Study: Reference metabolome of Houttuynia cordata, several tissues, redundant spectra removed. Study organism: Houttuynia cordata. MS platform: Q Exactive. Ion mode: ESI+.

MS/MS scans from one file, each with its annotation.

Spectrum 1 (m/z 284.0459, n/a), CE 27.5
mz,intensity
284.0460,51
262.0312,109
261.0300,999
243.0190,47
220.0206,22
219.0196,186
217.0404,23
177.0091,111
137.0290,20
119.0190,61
Unknown.

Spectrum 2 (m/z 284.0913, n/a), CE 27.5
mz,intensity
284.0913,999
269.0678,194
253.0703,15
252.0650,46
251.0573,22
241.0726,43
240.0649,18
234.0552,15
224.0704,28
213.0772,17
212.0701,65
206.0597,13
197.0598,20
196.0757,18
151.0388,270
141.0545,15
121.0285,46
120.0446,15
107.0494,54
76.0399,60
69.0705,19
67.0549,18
Fragments: 212.0701 C13H10NO2+, 151.0388 C8H7O3+, 107.0494 C7H7O+, 76.0399 C2H6NO2+. Likely formula C16H13NO4 ([M+H]+, ion C16H14NO4+).

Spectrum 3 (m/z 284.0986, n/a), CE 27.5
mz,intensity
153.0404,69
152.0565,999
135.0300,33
Likely formula C10H13N5O5 ([M+H]+, ion C10H14N5O5+).
Structure candidates for C10H13N5O5 [M+H]+, most likely first: Guanosine, Nc1nc2c(ncn2C2OC(CO)C(O)C2O)c(=O)[nH]1: 43%; other: 57%
